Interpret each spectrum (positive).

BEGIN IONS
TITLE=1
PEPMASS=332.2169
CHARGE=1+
86.0978 37
102.0579 3
116.0693 7
120.0843 5
121.0003 3
121.0643 4
128.1093 6
132.1022 11 C6H14NO2+
136.0740 7
146.0953 3
157.1332 4 C8H17N2O+
159.0902 7
160.1381 3
171.1484 5 C9H19N2O+
173.1275 94 C8H17N2O2+
174.1299 12
185.1641 11 C10H21N2O+
187.1453 4
199.1402 19
200.1509 3
201.1226 100 C9H17N2O3+
202.1265 12
203.0781 4
213.1523 3
215.1382 5 C10H19N2O3+
219.1071 3
219.1347 6 C9H19N2O4+
229.0708 3
235.1300 3
245.1839 11
299.1682 4
306.3295 4
313.1755 4
314.2086 8 C15H28N3O4+ (H2O lost)
320.6843 3
332.2191 20 C15H30N3O5+ precursor
END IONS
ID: C15H30N3O5+; most likely C15H29N3O5 as [M+H]+. No structure assigned. Estimated probability 0.96. RT = 2.8 min.
Ranked candidates for C15H29N3O5 [M+H]+: Ser-Leu-Leu, CC(C)CC(NC(=O)C(CC(C)C)NC(=O)C(N)CO)C(=O)O 0.23 | Ser-Leu-Ile, CCC(C)C(NC(=O)C(CC(C)C)NC(=O)C(N)CO)C(=O)O 0.09 | Ser-Ile-Leu, CCC(C)C(NC(=O)C(N)CO)C(=O)NC(CC(C)C)C(=O)O 0.07 | Ser-Ile-Ile, CCC(C)C(NC(=O)C(NC(=O)C(N)CO)C(C)CC)C(=O)O 0.05 | none of these 0.56

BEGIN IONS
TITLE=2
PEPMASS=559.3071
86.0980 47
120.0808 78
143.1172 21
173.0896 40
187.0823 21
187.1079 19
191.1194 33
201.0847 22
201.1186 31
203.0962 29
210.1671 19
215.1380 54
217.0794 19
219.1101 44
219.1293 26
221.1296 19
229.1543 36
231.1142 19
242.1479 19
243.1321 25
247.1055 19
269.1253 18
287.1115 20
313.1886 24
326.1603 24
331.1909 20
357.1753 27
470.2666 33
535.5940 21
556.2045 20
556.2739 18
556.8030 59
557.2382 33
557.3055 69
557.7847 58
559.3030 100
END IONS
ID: No confident match or formula. RT = 2.8 min

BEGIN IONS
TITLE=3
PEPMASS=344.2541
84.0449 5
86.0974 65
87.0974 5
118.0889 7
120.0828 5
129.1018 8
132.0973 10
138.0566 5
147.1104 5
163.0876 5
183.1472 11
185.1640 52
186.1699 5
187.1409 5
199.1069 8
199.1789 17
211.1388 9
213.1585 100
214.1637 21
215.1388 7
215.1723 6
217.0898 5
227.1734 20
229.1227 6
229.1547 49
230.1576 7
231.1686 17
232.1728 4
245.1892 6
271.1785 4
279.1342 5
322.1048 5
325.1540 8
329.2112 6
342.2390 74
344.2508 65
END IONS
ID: Unknown. RT = 3.0 min

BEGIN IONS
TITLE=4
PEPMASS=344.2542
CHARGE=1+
86.0982 69
102.0585 3
116.0687 7
120.0718 5
132.1020 16 C6H14NO2+
150.0746 4
156.0997 5
160.1339 8 C8H18NO2+
183.1098 6
184.1517 5
185.1637 52
186.1704 9
187.0876 4 C11H11N2O+
199.1795 11 C11H23N2O+
202.0779 4
211.1098 3
212.1450 6
213.1589 100 C11H21N2O2+
214.1597 12
215.0773 3
215.1370 5
227.1757 20 C12H23N2O2+
229.1554 28 C11H21N2O3+
230.1643 4
231.1703 21 C11H23N2O3+
245.1830 11
261.1492 8
303.1455 3
305.1933 4
318.1289 5
328.1821 4
338.7019 3
342.1362 6
342.1815 5
342.2384 34
344.2526 26 C17H34N3O4+ precursor
END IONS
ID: C17H34N3O4+; most likely C17H33N3O4 as [M+H]+. No structure assigned. Estimated probability 0.96. RT = 3.0 min

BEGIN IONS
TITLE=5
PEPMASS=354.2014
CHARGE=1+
84.0843 7
86.1005 7
98.0625 5
104.0526 7
116.0707 100 C5H10NO2+
117.0757 14
120.0804 9 C8H10N+
126.0543 26 C6H8NO2+
129.1022 9 C6H13N2O+
130.0500 6 C5H8NO3+
137.0573 6
179.1104 5
191.1049 6
211.1442 47 C11H19N2O2+
212.1442 12 C15H18N+
214.0591 5
215.1295 6
220.0774 5
221.1305 5
223.1684 7 C14H23O2+
239.1368 42
249.1145 5
251.1415 5
257.1329 5
264.1711 5 C14H22N3O2+ (C3H6O3 lost)
297.1627 5
317.2096 6
319.1547 5
334.1367 7
338.1552 6
338.1992 7
345.1841 5
351.8185 5
351.9420 7
352.1598 10
352.2186 11
END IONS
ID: C17H28N3O5+; most likely C17H27N3O5 as [M+H]+. No structure assigned. Estimated probability 0.91. RT = 3.0 min.
Ranked candidates for C17H27N3O5 [M+H]+: CCC(C)C(NC(=O)C1CCCN1C=O)C(=O)N1CCCC1C(=O)O (in silico) 0.12 | CC(C)CC(NC(=O)C1CCCN1C=O)C(=O)N1CCCC1C(=O)O (in silico) 0.06 | none of these 0.82

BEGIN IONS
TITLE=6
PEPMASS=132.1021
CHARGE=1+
82.9830 9
86.0973 58 C5H12N+ (CH2O2 lost)
110.0291 8
123.0796 5
126.9980 7
132.1007 100 C6H14NO2+ precursor
END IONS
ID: The ion is C6H14NO2+. May be an in-source fragment. Estimated probability 0.95. RT = 3.1 min

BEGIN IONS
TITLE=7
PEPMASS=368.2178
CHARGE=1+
86.0985 57
112.0755 27 C6H10NO+
116.0699 37 C5H10NO2+
120.0807 29 C8H10N+
129.1034 9
140.0698 100 C7H10NO2+
141.0794 11
163.0761 12 C10H11O2+
166.0860 24 C9H12NO2+
171.1206 9
173.1287 51 C8H17N2O2+
179.1076 9 C11H15O2+
188.0799 9
192.1089 9
197.1254 9
201.1226 48 C9H17N2O3+
207.1125 14 C11H15N2O2+
210.0180 8
213.1226 9 C10H17N2O3+
219.1367 11
223.0365 8
225.1572 16
235.1089 29 C12H15N2O3+
253.1577 64 C16H19N3+•
254.1566 32
277.0942 10
279.1046 8
279.1686 10
293.0851 9
340.8227 8
344.1607 9
366.1013 9
366.1285 10
366.1882 44
366.2248 19
366.7017 12
END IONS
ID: C18H30N3O5+; most likely C18H29N3O5 as [M+H]+. No structure assigned. Estimated probability 0.92. RT = 3.1 min.
Ranked candidates for C18H29N3O5 [M+H]+: CCC(C)C(NC(=O)C1CCCN1C(C)=O)C(=O)N1CCCC1C(=O)O (in silico) 0.09 | CC(=O)N1CCCC1C(=O)NC(CC(C)C)C(=O)N1CCCC1C(=O)O (in silico) 0.08 | none of these 0.83

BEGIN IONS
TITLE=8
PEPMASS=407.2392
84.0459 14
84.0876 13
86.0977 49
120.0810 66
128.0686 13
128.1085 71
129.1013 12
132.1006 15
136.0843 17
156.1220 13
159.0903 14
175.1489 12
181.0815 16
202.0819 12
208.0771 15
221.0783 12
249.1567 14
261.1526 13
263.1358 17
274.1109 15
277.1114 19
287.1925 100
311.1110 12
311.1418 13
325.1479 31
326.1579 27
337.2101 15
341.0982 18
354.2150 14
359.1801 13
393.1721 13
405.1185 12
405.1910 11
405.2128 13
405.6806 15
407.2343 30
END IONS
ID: No annotation. RT = 3.3 min

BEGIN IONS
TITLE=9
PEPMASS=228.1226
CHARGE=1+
86.0998 9
105.0322 6
126.0448 8
140.0726 6
148.0863 11
164.1052 6
176.0262 6
182.1179 100 C10H16NO2+ (CH2O2 lost)
183.1220 12
191.1003 4
191.1387 7
193.0264 5
200.0582 9
214.0984 8
221.0862 7
225.0294 8
228.1224 21 C11H18NO4+ precursor
END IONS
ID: The ion is C11H18NO4+. Estimated probability 0.97. RT = 3.5 min

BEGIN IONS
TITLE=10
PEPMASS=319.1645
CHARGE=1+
85.1052 7
86.0471 10
99.0455 8
120.0817 16 C8H10N+
126.0916 17 C7H12NO+
132.0862 10
132.1026 8 C6H14NO2+
134.0576 21
135.0655 12 C5H11O4+
148.0775 62
149.0678 7
149.0847 10
154.0861 15 C8H12NO2+
164.0679 10
166.0867 85 C9H12NO2+
167.0887 9
176.0689 7
184.0867 8
194.0820 92 C10H12NO3+
195.0849 12
205.1310 8
221.1555 12
256.0980 16 C15H14NO3+ (C2H9NO lost)
272.1661 7
273.1614 40 C16H21N2O2+ (CH2O2 lost)
278.0921 8
291.1637 25
293.8120 8
294.2303 8
297.7827 8
299.1485 12
301.1543 100 C17H21N2O3+ (H2O lost)
302.1562 17
317.1362 9
317.1893 12
319.1636 88 C17H23N2O4+ precursor
END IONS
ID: The ion is C17H23N2O4+. Estimated probability 1.00. RT = 3.7 min

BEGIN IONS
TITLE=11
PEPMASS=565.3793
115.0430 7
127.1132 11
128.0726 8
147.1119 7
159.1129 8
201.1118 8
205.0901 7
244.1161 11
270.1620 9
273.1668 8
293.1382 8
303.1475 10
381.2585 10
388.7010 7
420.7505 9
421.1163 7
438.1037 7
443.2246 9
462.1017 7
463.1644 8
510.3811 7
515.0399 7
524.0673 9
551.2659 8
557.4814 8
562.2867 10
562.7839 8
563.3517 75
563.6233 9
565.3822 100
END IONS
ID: Unknown. RT = 4.1 min

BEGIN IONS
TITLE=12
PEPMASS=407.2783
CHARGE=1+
133.0997 22
145.1007 11 C11H13+
147.1141 13
168.1385 20
171.1173 11 C13H15+
174.0997 13
183.1393 10
187.1478 10 C14H19+
189.1280 12 C13H17O+
196.1357 29
215.1447 11
233.1701 10
237.0398 11
237.1655 14
252.1909 16
275.2023 16
295.2055 76 C21H27O+
331.2253 11 C21H31O3+ (C3H8O2 lost)
335.2367 16 C24H31O+ (H8O4 lost)
339.2184 10 C19H31O5+ (C5H8 lost)
341.2519 13
345.6599 11
351.2267 16
353.2458 100 C24H33O2+ (3 H2O lost)
354.2509 21
355.2219 16
371.1947 10
371.2565 91 C24H35O3+ (2 H2O lost)
372.2727 16
383.6720 13
387.2556 14
389.2676 49 C24H37O4+ (H2O lost)
390.2727 18
402.1660 12
405.2570 32
407.2753 25 C24H39O5+ precursor
END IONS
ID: The ion is C24H39O5+. Estimated probability 0.99. RT = 4.5 min

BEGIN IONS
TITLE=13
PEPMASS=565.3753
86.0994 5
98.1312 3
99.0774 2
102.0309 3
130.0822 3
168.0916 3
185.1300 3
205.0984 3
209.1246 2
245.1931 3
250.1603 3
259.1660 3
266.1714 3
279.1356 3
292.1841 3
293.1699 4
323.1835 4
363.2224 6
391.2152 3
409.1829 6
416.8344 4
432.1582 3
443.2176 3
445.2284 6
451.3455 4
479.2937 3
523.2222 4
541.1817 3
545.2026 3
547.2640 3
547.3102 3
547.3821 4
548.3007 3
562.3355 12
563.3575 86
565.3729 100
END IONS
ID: No confident match or formula. RT = 4.6 min

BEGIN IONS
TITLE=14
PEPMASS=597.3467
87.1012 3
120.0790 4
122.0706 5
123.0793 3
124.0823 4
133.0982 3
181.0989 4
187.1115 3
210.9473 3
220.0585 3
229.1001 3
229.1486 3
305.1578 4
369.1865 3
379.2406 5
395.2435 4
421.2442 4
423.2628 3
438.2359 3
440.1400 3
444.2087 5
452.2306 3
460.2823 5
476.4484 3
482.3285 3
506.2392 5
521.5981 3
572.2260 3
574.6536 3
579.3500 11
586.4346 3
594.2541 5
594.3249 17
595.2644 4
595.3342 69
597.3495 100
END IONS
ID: No confident match or formula. RT = 4.7 min

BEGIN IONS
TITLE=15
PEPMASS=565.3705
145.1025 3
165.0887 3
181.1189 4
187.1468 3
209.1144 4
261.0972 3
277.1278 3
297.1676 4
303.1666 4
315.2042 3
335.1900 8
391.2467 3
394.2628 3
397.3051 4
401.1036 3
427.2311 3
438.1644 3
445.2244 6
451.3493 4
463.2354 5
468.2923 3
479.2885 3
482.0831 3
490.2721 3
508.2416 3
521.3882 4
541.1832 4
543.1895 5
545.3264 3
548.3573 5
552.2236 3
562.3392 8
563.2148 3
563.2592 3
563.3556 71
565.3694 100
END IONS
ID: Unassigned. RT = 4.7 min

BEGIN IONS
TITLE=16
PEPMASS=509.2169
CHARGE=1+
139.1102 3
143.1033 3
213.1239 3
213.1641 2
215.1199 2
229.0733 3
306.1631 2
313.1767 2
371.2517 4
411.2503 100 C24H36NaO4+ (H2O4S lost)
412.1806 2
412.2556 20
413.2536 3
429.2119 2
429.2608 53 C24H38NaO5+ (SO3 lost)
430.2639 6
431.2686 2
453.3307 2
471.3492 5
489.2831 2
507.1325 2
507.2454 4
507.3362 4
509.2169 9 C24H38NaO8S+ precursor
END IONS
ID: C24H38NaO8S+; most likely C24H38O8S as [M+Na]+. No structure assigned. Estimated probability 0.95. RT = 4.8 min.
Ranked candidates for C24H38O8S [M+Na]+: CC(CCC(=O)O)C1CCC2C3C(O)CC4CC(OS(=O)(=O)O)CCC4(C)C3CC(=O)C12C (in silico) 0.13 | CC(CCC(=O)O)C1CCC2C3C(OS(=O)(=O)O)CC4CC(=O)CCC4(C)C3CC(O)C12C 0.13 | CC(CCC(=O)O)C1CCC2C3C(=O)CC4CC(O)CCC4(C)C3CC(OS(=O)(=O)O)C12C (in silico) 0.03 | none of these 0.71

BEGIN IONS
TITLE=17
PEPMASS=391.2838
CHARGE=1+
105.0693 4
107.0860 4 C8H11+
109.1036 5
121.1016 4
131.0851 7 C10H11+
133.1021 5 C10H13+
143.0834 5
145.1012 5 C11H13+
147.1162 11 C11H15+
159.1146 5
161.1313 5
171.1172 4 C13H15+
193.1248 6
199.1440 8
209.1302 5
211.1462 6
213.1624 9
215.1788 5 C16H23+
225.1599 5
245.1549 6 C16H21O2+
247.1680 7 C16H23O2+
261.1846 4 C17H25O2+
273.1825 5
309.2557 4
337.2534 16 C24H33O+ (3 H2O lost)
338.2596 5
353.2451 8
354.2581 4
355.2631 100 C24H35O2+ (2 H2O lost)
356.2647 23
357.2634 5
371.2584 18
373.2712 36
374.2765 11
389.2678 12
391.2840 17 C24H39O4+ precursor
END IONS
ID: The ion is C24H39O4+. Class: Steroids and steroid derivatives. Estimated probability 1.00. RT = 4.9 min

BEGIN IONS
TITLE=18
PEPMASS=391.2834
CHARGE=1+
109.1004 2
119.0851 2
121.1026 2
131.0851 3
133.1014 4
135.1167 5 C10H15+
143.0852 2
145.1007 5 C11H13+
147.1173 6 C11H15+
149.1316 4 C11H17+
159.1169 9 C12H15+
161.1326 10 C12H17+
173.1318 4 C13H17+
177.1271 3
181.1229 3
185.1320 2
187.1478 2
195.1367 5
199.1480 4 C15H19+
207.1361 4
213.1621 5
227.1815 3
254.2003 3
259.1685 2
313.2153 2
337.2530 13 C24H33O+ (3 H2O lost)
338.2532 3
343.2615 5 C23H35O2+ (CH4O2 lost)
345.2803 3
355.2623 100 C24H35O2+ (2 H2O lost)
356.2646 19
357.2696 4
373.2727 81 C24H37O3+ (H2O lost)
374.2751 19
375.2809 2
391.2834 7 C24H39O4+ precursor
END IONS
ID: The ion is C24H39O4+. Estimated probability 1.00. RT = 5.2 min

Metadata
Source: Mus musculus
Mass spectrometer: maXis
Sample metadata: treatment: high-fat diet; method: reverse phase C18, ESI positive, maXis Impact HD; strain: C57Bl/6; material: feces; genotype: Iga knockout; antibiotics: none; extract: ethanol-water (9:1); health: T1d, NASH driven HCC, no IgA; time: 6 months
Study: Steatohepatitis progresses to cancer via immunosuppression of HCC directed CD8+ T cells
